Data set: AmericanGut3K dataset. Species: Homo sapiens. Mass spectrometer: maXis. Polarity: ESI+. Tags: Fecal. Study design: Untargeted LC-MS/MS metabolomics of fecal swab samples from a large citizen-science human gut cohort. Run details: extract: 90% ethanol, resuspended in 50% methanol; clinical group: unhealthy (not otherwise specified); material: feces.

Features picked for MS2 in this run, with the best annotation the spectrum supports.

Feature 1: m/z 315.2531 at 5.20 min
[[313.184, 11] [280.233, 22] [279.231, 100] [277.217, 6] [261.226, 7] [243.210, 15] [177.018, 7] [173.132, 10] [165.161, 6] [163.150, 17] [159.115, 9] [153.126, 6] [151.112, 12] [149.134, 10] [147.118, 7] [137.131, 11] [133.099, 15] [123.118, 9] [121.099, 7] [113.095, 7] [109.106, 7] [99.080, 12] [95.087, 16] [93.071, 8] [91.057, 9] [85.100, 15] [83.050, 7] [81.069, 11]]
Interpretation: Composition C18H35O4+; not identified further. Estimated probability 1.00.
Annotated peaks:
  81.069: C6H9+
  83.050: C5H7O+
  85.100: C6H13+
  99.080: C6H11O+
  113.095: C7H13O+
  151.112: C10H15O+ (loss of C8H20O3)
  173.132: C13H17+ (loss of C5H18O4)
  243.210: C18H27+ (loss of H8O4)
  279.231: C18H31O2+ (loss of 2 H2O)

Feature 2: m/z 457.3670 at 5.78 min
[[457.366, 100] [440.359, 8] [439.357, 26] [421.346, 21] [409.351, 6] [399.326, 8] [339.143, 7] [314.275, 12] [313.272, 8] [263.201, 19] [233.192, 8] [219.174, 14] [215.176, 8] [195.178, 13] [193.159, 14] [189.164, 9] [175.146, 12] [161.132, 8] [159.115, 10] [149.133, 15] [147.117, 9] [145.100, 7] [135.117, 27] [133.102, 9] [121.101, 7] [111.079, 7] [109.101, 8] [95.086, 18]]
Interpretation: Composition C30H49O3+; not identified further. Estimated probability 1.00.
Annotated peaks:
  95.086: C7H11+
  109.101: C8H13+
  111.079: C7H11O+
  121.101: C9H13+
  133.102: C10H13+
  135.117: C10H15+
  145.100: C11H13+
  147.117: C11H15+
  149.133: C11H17+
  161.132: C12H17+
  189.164: C14H21+
  219.174: C15H23O+
  313.272: C19H37O3+ (loss of C11H12)
  399.326: C27H43O2+ (loss of C3H6O)
  421.346: C30H45O+ (loss of 2 H2O)
  439.357: C30H47O2+ (loss of H2O)
  457.366: precursor

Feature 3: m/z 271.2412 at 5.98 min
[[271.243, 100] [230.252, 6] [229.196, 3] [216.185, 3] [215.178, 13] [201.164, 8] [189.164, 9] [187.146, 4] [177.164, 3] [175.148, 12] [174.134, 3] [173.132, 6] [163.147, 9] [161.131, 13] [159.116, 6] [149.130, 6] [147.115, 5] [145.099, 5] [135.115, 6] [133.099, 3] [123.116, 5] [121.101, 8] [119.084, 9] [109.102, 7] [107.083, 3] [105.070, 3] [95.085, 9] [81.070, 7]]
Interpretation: Composition C20H31+; not identified further. Estimated probability 1.00.
Annotated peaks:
  81.070: C6H9+ (loss of C14H22)
  95.085: C7H11+ (loss of C13H20)
  105.070: C8H9+ (loss of C12H22)
  109.102: C8H13+ (loss of C12H18)
  119.084: C9H11+ (loss of C11H20)
  121.101: C9H13+ (loss of C11H18)
  123.116: C9H15+ (loss of C11H16)
  159.116: C12H15+ (loss of C8H16)
  161.131: C12H17+ (loss of C8H14)
  163.147: C12H19+ (loss of C8H12)
  173.132: C13H17+ (loss of C7H14)
  175.148: C13H19+ (loss of C7H12)
  177.164: C13H21+ (loss of C7H10)
  189.164: C14H21+ (loss of C6H10)
  215.178: C16H23+ (loss of C4H8)
  271.243: precursor

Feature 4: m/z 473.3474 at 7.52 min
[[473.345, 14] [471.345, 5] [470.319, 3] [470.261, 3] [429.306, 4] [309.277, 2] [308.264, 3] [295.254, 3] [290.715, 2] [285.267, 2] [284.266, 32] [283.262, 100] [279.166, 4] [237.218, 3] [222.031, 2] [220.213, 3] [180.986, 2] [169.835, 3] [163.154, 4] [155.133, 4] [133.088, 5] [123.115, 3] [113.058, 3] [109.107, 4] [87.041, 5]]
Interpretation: Composition C26H49O7+; not identified further. Another ion of the same compound would help confirm this. Estimated probability 0.90.
Annotated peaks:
  283.262: C18H35O2+ (loss of C8H14O5)
  473.345: precursor
